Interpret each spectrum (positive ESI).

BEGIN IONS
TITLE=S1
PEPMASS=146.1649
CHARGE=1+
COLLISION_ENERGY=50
58.0652 10 C3H8N+
71.9184 3
72.0807 100 C4H10N+ (piece *CCCCN)
75.0919 6 C3H11N2+
84.0443 48
84.0810 9
112.1121 18
129.1386 8 C7H17N2+
130.0498 21
146.1658 7 C7H20N3+ precursor
END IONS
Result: Best structure, with high confidence: spermidine, NCCCCNCCCN (C7H19N3, [M+H]+). Class: Organonitrogen compounds. Observed at 9.9 min.
Structure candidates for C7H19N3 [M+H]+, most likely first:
spermidine, NCCCCNCCCN: 92%
none of these: 8%

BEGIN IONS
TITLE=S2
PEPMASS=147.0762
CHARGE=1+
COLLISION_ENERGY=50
41.0385 1
56.0495 4 C3H6N+
72.0808 1
84.0443 100 C4H6NO+
101.0711 3 C4H9N2O+
102.0553 4 C4H8NO2+
130.0498 46 C5H8NO3+
147.0770 3 C5H11N2O3+ precursor
END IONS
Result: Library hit: Glutamine; C5H10N2O3; [M+H]+; N=C(O)CCC(N)C(=O)O. Compound class: Organic acids and derivatives > Carboxylic acids and derivatives. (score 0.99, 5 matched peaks). Observed at 9.9 min.

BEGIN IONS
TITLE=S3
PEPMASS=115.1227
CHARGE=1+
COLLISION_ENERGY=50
43.0306 3
44.0495 7 C2H6N+
55.0541 24 C4H7+
70.0651 8 C4H8N+
72.0807 100 C4H10N+
87.0919 4 C4H11N2+
98.0959 4
115.1230 10 C6H15N2+ precursor
END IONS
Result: Ion C6H15N2+, likely [M+H]+ of C6H14N2; structure open. Observed at 9.8 min.
Structure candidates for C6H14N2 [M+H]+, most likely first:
2,4,5-trimethylimidazolidine, CC1NC(C)C(C)N1: 5%
2-methyl-1,3-diazepane, CC1NCCCCN1: 4%
N'-ethenylbutane-1,4-diamine, C=CNCCCCN: 4%
2-(aziridin-1-yl)-2-methylpropan-1-amine, CC(C)(CN)N1CC1: 3%
none of these: 84%

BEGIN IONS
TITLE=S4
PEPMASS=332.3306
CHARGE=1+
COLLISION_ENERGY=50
58.0651 37 C3H8N+
64.9358 1
91.0541 100 C7H7+
240.2683 22 C16H34N+
290.0069 2
332.3308 69 C23H42N+ precursor
END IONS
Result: Composition C23H42N+; not identified further. Class: Benzene and substituted derivatives. Observed at 9.9 min.

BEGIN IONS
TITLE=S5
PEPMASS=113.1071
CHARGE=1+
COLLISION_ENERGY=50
42.0338 5 C2H4N+
44.0494 4 C2H6N+
58.0650 5 C3H8N+
69.0447 3 C3H5N2+
70.0650 28 C4H8N+
79.0123 2
96.0806 21 C6H10N+
113.1072 100 C6H13N2+ precursor
END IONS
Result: Composition C6H13N2+; not identified further. Observed at 9.8 min.

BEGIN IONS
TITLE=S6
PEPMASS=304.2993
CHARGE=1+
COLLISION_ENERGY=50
58.0651 26 C3H8N+
81.1023 16
91.0540 100 C7H7+
92.0574 36
END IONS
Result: Composition C21H38N+; not identified further. Class: Benzene and substituted derivatives. Observed at 9.8 min.

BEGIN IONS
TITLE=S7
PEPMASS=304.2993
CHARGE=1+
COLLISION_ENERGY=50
58.0651 38 C3H8N+
75.9207 3
91.0542 100 C7H7+
212.2370 30 C14H30N+
304.2993 62 C21H38N+ precursor
END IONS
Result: [M]+ of C21H38N: Benzododecinium, CCCCCCCCCCCC[N+](C)(C)Cc1ccccc1, or an isomer much like it. Class: Benzene and substituted derivatives. Observed at 9.9 min.
Structure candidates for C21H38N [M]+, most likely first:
Benzododecinium, CCCCCCCCCCCC[N+](C)(C)Cc1ccccc1: 97%
none of these: 3%

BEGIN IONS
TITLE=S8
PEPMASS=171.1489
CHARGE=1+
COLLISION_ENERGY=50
46.0652 100 C2H8N+
50.9784 24
55.0542 42 C4H7+
72.0444 100 C3H6NO+
83.0856 33 C6H11+ (piece *C1CCCCC1)
89.0710 60 C3H9N2O+
171.1494 62 C9H19N2O+ precursor
END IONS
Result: Best structure, with high confidence: 3-Cyclohexyl-1,1-dimethylurea, CN(C)C(=O)NC1CCCCC1 (C9H18N2O, [M+H]+). Class: Organic carbonic acids and derivatives. Observed at 9.9 min.
Structure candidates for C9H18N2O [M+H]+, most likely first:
3-Cyclohexyl-1,1-dimethylurea, CN(C)C(=O)NC1CCCCC1: 92%
none of these: 8%

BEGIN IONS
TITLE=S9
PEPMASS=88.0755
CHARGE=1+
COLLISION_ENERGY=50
40.0274 7
43.0179 23 C2H3O+
43.0544 10 C3H7+
70.0650 59 C4H8N+
71.0490 9 C4H7O+
88.0757 100 C4H10NO+ precursor
END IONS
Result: Composition C4H10NO+; not identified further. Possibly formed in the source. Observed at 9.9 min.

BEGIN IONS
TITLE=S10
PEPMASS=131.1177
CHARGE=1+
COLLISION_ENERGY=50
44.0496 11 C2H6N+
50.0341 6
56.0495 7 C3H6N+
70.0652 9 C4H8N+
88.0759 21 C4H10NO+
94.8555 6
109.9622 7
131.1179 100 C6H15N2O+ precursor
END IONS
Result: Composition C6H15N2O+; not identified further. Possibly formed in the source. Observed at 9.8 min.

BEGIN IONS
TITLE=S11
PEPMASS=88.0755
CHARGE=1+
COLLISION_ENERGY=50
43.0179 30 C2H3O+
70.0651 48 C4H8N+
71.0491 9 C4H7O+
88.0756 100 C4H10NO+ precursor
END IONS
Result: Composition C4H10NO+; not identified further. Possibly formed in the source. Observed at 9.8 min.

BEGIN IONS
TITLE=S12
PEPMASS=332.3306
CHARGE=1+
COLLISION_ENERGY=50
58.0650 42 C3H8N+
82.0895 1
91.0541 100 C7H7+
240.2687 24 C16H34N+
299.9539 1
332.3309 65 C23H42N+ precursor
END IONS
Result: [M]+ of C23H42N: Benzyl-dimethyl-tetradecylammonium, CCCCCCCCCCCCCC[N+](C)(C)Cc1ccccc1, or an isomer much like it. Class: Benzene and substituted derivatives. Observed at 9.8 min.
Structure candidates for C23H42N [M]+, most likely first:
Benzyl-dimethyl-tetradecylammonium, CCCCCCCCCCCCCC[N+](C)(C)Cc1ccccc1: 96%
none of these: 4%

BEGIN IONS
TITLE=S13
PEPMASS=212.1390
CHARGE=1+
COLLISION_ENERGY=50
58.0652 25 C3H8N+
59.0068 15
60.0809 33 C3H10N+
109.0762 23 C6H9N2+
111.0549 87 C5H7N2O+
125.0706 31 C6H9N2O+
135.0554 21 C7H7N2O+
153.0523 17
153.0655 100 C7H9N2O2+
END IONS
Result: Composition C10H18N3O2+; not identified further. Observed at 9.9 min.

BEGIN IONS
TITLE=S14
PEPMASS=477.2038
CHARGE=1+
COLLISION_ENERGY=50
70.0650 5 C4H8N+
84.0807 2
88.0756 6 C4H10NO+
112.0995 3
128.0947 2
131.1178 12 C6H15N2O+
143.1176 2
152.0376 4 C4H10NO3S+
192.0556 2
239.1059 100
END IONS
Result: Composition C16H37N4O8S2+; not identified further. Class: Diazinanes. Observed at 9.8 min.

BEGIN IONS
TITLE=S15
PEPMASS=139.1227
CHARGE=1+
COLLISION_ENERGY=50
42.0340 5 C2H4N+
70.0650 9 C4H8N+
77.9413 4
92.1102 9
98.0964 9 C6H12N+
111.0917 13 C6H11N2+
121.0397 4
139.1229 100 C8H15N2+ precursor
END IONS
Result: Composition C8H15N2+; not identified further. Observed at 9.8 min.

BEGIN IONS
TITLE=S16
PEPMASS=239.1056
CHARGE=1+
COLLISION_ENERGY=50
70.0651 10 C4H8N+
84.0807 4 C5H10N+
88.0756 13 C4H10NO+
97.0758 3 C5H9N2+
99.0918 4 C5H11N2+
112.0995 5
128.0946 4
131.1178 24 C6H15N2O+
152.0375 9 C4H10NO3S+
239.1059 100 C8H19N2O4S+ precursor
END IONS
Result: Neutral formula C8H18N2O4S ([M+H]+); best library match 4-(2-Hydroxyethyl)-1-piperazineethanesulfonic acid, SMILES O=S(=O)([O-])CCN1CC[NH+](CCO)CC1. A positional isomer or stereoisomer could give the same spectrum. Belongs to Diazinanes. Observed at 9.9 min.

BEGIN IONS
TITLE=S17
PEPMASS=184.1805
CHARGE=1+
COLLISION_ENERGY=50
72.0809 100 C4H10N+
86.0967 55 C5H12N+
89.8896 35
96.0811 46 C6H10N+
113.1076 80 C6H13N2+
139.1233 51 C8H15N2+
END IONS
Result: Composition C10H22N3+; not identified further. Observed at 9.8 min.

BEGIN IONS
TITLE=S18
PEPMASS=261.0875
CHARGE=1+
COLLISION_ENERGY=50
84.0808 3 C5H10N+
100.0756 4 C5H10NO+
157.1331 9 C8H17N2O+ (piece *CCN1CCN(CCO)CC1)
174.0201 3 C4H9NNaO3S+
261.0879 100 C8H18N2NaO4S+ precursor
END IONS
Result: Best structure, with high confidence: 4-(2-Hydroxyethyl)-1-piperazineethanesulfonic acid, O=S(=O)(O)CCN1CCN(CCO)CC1 (C8H18N2O4S, [M+Na]+). Class: Diazinanes. Observed at 9.9 min.
Structure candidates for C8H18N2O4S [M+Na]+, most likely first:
4-(2-Hydroxyethyl)-1-piperazineethanesulfonic acid, O=S(=O)(O)CCN1CCN(CCO)CC1: 93%
none of these: 7%

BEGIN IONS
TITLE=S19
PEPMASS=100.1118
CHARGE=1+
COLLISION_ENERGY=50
53.0468 9
55.0542 22 C4H7+
72.0810 11 C4H10N+
82.8828 7
83.0857 15 C6H11+
100.1120 100 C6H14N+ precursor
END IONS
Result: Composition C6H14N+; not identified further. Class: Organonitrogen compounds. Observed at 9.9 min.

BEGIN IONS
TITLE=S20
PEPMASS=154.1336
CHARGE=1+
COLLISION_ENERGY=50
60.0807 19 C3H10N+
68.0497 6 C4H6N+
85.8646 2
95.0602 100 C5H7N2+
95.1342 2
105.1327 2
154.1339 63 C8H16N3+ precursor
END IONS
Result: Composition C8H16N3+; not identified further. Possibly formed in the source. Observed at 9.9 min.

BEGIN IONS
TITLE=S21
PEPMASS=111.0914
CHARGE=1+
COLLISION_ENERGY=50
42.0337 1 C2H4N+
43.0542 1 C3H7+
70.0651 20 C4H8N+
111.0916 100 C6H11N2+ precursor
END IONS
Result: Composition C6H11N2+; not identified further. Observed at 9.9 min.

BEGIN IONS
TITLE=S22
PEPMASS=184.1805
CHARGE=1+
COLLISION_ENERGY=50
66.9019 21
72.0808 100 C4H10N+
75.9799 27
96.0811 29 C6H10N+
104.1291 25
113.1076 91 C6H13N2+
139.1236 23 C8H15N2+
END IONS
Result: Composition C10H22N3+; not identified further. Observed at 9.9 min.

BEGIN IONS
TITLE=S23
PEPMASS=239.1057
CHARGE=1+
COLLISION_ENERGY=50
70.0650 9 C4H8N+
84.0807 4 C5H10N+
88.0756 12 C4H10NO+
99.0917 3 C5H11N2+
100.0757 2 C5H10NO+
112.0995 4
128.0942 4
131.1178 20 C6H15N2O+
152.0373 8 C4H10NO3S+
239.1058 100 C8H19N2O4S+ precursor
END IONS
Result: [M+H]+, C8H18N2O4S, O=S(=O)([O-])CCN1CC[NH+](CCO)CC1, 4-(2-Hydroxyethyl)-1-piperazineethanesulfonic acid [level 2] Stereochemistry is not determined. Observed at 9.8 min.

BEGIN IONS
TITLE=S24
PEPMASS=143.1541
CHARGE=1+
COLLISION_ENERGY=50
55.0541 24 C4H7+
58.0655 14 C3H8N+
72.0807 30 C4H10N+
100.1120 100 C6H14N+
END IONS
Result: Composition C8H19N2+; not identified further. Observed at 9.9 min.

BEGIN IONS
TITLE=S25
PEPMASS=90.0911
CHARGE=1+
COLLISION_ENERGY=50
44.0495 100 C2H6N+
53.9699 7
72.0809 30 C4H10N+
90.0915 31 C4H12NO+ precursor
END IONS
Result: Ion C4H12NO+, likely [M+H]+ of C4H11NO; structure open. Observed at 9.9 min.
Structure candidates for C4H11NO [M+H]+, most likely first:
Dimethylethanolamine, CN(C)CCO: 12%
3-aminobutan-1-ol, CC(N)CCO: 12%
3-(methylamino)propan-1-ol, CNCCCO: 5%
4-aminobutan-2-ol, CC(O)CCN: 5%
2-(ethylamino)ethanol, CCNCCO: 4%
none of these: 62%

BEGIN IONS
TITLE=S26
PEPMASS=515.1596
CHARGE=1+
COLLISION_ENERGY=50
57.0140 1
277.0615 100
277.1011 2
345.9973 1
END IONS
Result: Composition C16H36KN4O8S2+; not identified further. Another ion of the same compound would help confirm this. Observed at 9.8 min.

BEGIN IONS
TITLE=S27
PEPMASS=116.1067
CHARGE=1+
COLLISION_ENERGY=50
70.0651 100 C4H8N+
72.0806 50 C4H10N+
73.0842 15
116.1067 15 C6H14NO+ precursor
END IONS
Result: Composition C6H14NO+; not identified further. Observed at 9.9 min.

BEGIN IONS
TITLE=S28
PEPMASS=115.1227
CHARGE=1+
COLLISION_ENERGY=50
44.0496 4
45.0526 4
55.0542 26 C4H7+
68.9994 3
70.0652 8 C4H8N+
72.0807 100 C4H10N+
98.0964 5 C6H12N+
115.1231 8 C6H15N2+ precursor
END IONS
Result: Ion C6H15N2+, likely [M+H]+ of C6H14N2; structure open. Observed at 9.9 min.
Structure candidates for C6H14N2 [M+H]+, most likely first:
2,4,5-trimethylimidazolidine, CC1NC(C)C(C)N1: 5%
2-methyl-1,3-diazepane, CC1NCCCCN1: 4%
N'-ethenylbutane-1,4-diamine, C=CNCCCCN: 4%
2-(aziridin-1-yl)-2-methylpropan-1-amine, CC(C)(CN)N1CC1: 3%
none of these: 84%

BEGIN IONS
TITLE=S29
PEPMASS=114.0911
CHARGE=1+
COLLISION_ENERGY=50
43.0178 9 C2H3O+
44.0494 100 C2H6N+
72.0807 22 C4H10N+
86.0601 9 C4H8NO+
86.0714 8
114.0912 22 C6H12NO+ precursor
END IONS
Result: Composition C6H12NO+; not identified further. Observed at 9.8 min.

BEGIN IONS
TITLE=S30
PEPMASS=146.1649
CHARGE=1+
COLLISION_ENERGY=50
58.0651 11 C3H8N+
72.0807 100 C4H10N+ (piece *CCCCN)
75.0918 5 C3H11N2+
84.0804 10
100.0762 4
112.1125 21
129.1382 5 C7H17N2+
146.1653 6 C7H20N3+ precursor
END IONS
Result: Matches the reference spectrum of spermidine. Formula C7H19N3, ion [M+H]+, structure NCCCCNCCCN. Regioisomers cannot be ruled out by MS2. Compound class: Organonitrogen compounds. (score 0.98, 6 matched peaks). Observed at 9.8 min.

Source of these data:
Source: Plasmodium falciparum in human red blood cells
MS platform: Thermo Orbitrap Exploris 240
Sample metadata: time: 8 h; strain: PfD7-GFP; health: infected; material: red blood cells; dose: 41 µM; chromatography: HILIC; Atlantis Premier BEH Z-HILIC (100 x 2.1mm, 1.7um)
Data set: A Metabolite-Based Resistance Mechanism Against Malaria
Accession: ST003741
